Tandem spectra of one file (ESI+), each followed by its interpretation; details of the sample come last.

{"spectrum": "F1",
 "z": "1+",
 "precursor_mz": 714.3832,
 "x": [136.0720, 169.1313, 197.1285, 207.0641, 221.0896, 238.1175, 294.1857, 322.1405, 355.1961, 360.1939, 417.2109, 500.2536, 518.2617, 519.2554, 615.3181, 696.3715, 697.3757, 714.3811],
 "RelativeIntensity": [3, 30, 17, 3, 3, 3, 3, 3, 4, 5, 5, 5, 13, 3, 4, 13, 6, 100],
 "label": ["C3H10N3O3+", "", "C10H17N2O2+", "", "", "C11H16N3O3+", "", "", "", "", "", "", "", "", "", "C35H50N7O8+ (H2O lost)", "", "C35H52N7O9+ (precursor)"]}
Call: Ion C35H52N7O9+, likely [M+H]+ of C35H51N7O9; structure open. Estimated probability 0.98. Eluted at 217 s.
Structure candidates for C35H51N7O9 [M+H]+, most likely first: CC(C)C1NC(=O)C2CCCN2C(=O)C(C(C)C)NC(=O)C2CCCN2C(=O)C(C(C)O)NC(=O)CNC(=O)C(Cc2ccc(O)cc2)NC1=O (in silico) 21%; none of these 79%

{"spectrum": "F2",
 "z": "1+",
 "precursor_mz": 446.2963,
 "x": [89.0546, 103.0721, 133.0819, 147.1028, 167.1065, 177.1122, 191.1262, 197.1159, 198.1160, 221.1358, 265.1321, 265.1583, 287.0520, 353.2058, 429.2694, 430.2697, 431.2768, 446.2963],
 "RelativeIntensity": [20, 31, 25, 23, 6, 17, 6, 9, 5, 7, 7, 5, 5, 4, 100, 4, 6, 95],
 "label": ["", "", "", "", "C10H15O2+", "C8H17O4+", "C9H19O4+", "C11H17O3+", "", "C10H21O5+", "", "", "", "", "C19H41O10+ (NH3 lost)", "", "", "C19H44NO10+ (precursor)"]}
Call: Composition C19H44NO10+; not identified further. Estimated probability 0.97. Eluted at 143 s.

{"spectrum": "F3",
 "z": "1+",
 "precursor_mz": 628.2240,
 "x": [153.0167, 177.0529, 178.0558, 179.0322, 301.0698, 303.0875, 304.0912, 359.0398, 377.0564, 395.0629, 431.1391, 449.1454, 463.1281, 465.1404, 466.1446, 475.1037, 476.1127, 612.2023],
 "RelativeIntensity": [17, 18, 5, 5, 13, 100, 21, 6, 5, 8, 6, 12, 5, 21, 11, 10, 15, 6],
 "label": ["C7H5O4+", "C10H9O3+", "", "C9H7O4+", "C16H13O6+", "", "", "", "C10H17O15+", "C17H15O11+", "C15H27O14+", "", "", "", "", "C19H23O14+", "", ""]}
Call: Composition C28H38NO15+; not identified further. Estimated probability 1.00. Eluted at 165 s.

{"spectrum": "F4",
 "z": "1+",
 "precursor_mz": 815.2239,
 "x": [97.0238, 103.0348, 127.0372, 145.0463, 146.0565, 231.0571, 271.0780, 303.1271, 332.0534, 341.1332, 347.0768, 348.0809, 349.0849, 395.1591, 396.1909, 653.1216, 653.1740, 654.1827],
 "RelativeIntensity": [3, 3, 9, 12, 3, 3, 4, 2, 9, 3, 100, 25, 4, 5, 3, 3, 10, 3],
 "label": ["", "", "C6H7O3+", "", "", "", "", "", "", "", "C17H15O8+", "", "", "C27H23O3+", "", "", "", ""]}
Call: Ion C35H43O22+, likely [M+H]+ of C35H42O22; structure open. Estimated probability 0.92. Eluted at 149 s.
Structure candidates for C35H42O22 [M+H]+, most likely first: COc1cc(-c2oc3c(OC)c(O)cc(O)c3c(=O)c2OC2OC(COC(=O)CC(C)(O)CC(=O)OC3OC(CO)C(O)C(O)C3O)C(O)C(O)C2O)ccc1O 16%; none of these 84%

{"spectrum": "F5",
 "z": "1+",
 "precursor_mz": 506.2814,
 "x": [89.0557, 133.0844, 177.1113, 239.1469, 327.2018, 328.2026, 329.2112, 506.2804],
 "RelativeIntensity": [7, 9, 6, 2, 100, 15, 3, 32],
 "label": ["", "C6H13O3+", "C8H17O4+", "", "C14H31O8+", "", "", "C20H44NO13+ (precursor)"]}
Call: Ion C20H44NO13+, likely [M+NH4]+ of C20H40O13; structure open. Estimated probability 0.93. Eluted at 93 s.
Structure candidates for C20H40O13 [M+NH4]+, most likely first: OCCOCCOCCOCCOCCOCCOCCOC1OC(CO)C(O)C(O)C1O (in silico) 20%; none of these 80%

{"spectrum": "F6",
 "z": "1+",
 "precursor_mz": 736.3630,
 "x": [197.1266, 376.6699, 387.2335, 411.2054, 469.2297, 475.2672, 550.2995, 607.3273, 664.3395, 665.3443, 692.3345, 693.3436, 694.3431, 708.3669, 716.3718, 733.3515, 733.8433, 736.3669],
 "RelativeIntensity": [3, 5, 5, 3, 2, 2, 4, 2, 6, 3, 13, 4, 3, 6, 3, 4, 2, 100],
 "label": ["", "", "", "", "", "", "", "", "", "", "", "", "C34H49N5NaO9+ (CH2N2 lost)", "C34H51N7NaO8+ (CO lost)", "", "", "", "C35H51N7NaO9+ (precursor)"]}
Call: Ion C35H51N7NaO9+, likely [M+Na]+ of C35H51N7O9; structure open. Likely class: Carboxylic acids and derivatives. This ion alone may not settle the call. Estimated probability 0.92. Eluted at 217 s.

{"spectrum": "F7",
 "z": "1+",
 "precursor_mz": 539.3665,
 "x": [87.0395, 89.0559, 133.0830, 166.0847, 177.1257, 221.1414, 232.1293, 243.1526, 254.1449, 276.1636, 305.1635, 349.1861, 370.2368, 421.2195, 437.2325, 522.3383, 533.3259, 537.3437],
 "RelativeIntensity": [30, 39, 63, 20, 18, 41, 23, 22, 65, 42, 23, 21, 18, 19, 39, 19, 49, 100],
 "label": ["", "", "", "C9H12NO2+", "C12H17O+", "", "", "", "C7H20N5O5+", "C10H22N5O4+", "", "C17H25N4O4+", "", "", "", "C25H44N7O5+ (NH3 lost)", "", ""]}
Call: Level 4: C25H47N8O5+. Eluted at 413 s.

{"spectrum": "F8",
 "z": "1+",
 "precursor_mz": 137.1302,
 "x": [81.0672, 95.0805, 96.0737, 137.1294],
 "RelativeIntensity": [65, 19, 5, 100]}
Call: Composition C8H18Na+; not identified further. May be an in-source fragment. Estimated probability 0.92. Eluted at 314 s.

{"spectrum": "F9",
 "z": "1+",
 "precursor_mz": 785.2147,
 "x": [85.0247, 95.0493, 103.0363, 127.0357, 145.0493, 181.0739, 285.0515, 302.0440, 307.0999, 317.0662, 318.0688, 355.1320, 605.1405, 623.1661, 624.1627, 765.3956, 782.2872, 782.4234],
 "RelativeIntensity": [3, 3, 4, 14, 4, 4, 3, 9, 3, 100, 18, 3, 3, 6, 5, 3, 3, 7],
 "label": ["", "", "", "", "C6H9O4+", "", "", "", "", "C16H13O7+", "", "", "", "", "", "", "", ""]}
Call: Ion C34H41O21+, likely [M+H]+ of C34H40O21; structure open. Estimated probability 0.93. Eluted at 152 s.

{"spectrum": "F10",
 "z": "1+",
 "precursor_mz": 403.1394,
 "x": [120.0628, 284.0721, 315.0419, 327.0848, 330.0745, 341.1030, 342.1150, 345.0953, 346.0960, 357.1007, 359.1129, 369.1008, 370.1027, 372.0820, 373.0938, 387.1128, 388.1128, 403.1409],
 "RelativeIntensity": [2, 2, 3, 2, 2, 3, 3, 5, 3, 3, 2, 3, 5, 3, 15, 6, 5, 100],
 "label": ["", "", "", "C18H15O6+ (C3H8O2 lost)", "", "C19H17O6+ (C2H6O2 lost)", "", "C18H17O7+ (C3H6O lost)", "", "", "C19H19O7+ (C2H4O lost)", "", "", "", "C19H17O8+ (C2H6 lost)", "", "", "C21H23O8+ (precursor)"]}
Call: Ion C21H23O8+, likely [M+H]+ of C21H22O8; structure open. Estimated probability 0.92. Eluted at 307 s.
Structure candidates for C21H22O8 [M+H]+, most likely first: Hexamethylquercetagetin, COc1ccc(-c2oc3cc(OC)c(OC)c(OC)c3c(=O)c2OC)cc1OC 26%; none of these 74%

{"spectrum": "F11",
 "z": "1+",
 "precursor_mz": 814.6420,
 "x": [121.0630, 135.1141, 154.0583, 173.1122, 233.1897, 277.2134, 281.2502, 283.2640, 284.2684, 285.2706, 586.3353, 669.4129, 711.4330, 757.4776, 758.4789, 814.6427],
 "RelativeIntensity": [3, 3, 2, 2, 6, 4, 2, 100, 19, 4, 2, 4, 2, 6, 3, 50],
 "label": ["", "", "", "", "C16H25O+", "C18H29O2+", "", "C18H35O2+", "", "", "", "", "", "", "", "C46H88NO10+ (precursor)"]}
Call: Ion C46H88NO10+, likely [M+NH4]+ of C46H84O10; structure open. Estimated probability 0.95. Eluted at 814 s.
Structure candidates for C46H84O10 [M+NH4]+, most likely first: CCCCCCCCCCCCCCCC(=O)OCCOCCOCCOCCOCCOCCOCCOCCOc1ccc(CCCCCCCC)cc1 45%; none of these 55%

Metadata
Sample origin: Citrus sinensis
Acquired on: maXis 4G
Study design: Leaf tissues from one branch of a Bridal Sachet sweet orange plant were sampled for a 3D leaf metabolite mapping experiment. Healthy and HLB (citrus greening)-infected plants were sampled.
This injection: extract: ethanol (100%); material: leaf
Study: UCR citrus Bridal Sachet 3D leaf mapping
Keywords: citrus, orange, HLB, greening, leaf
Repository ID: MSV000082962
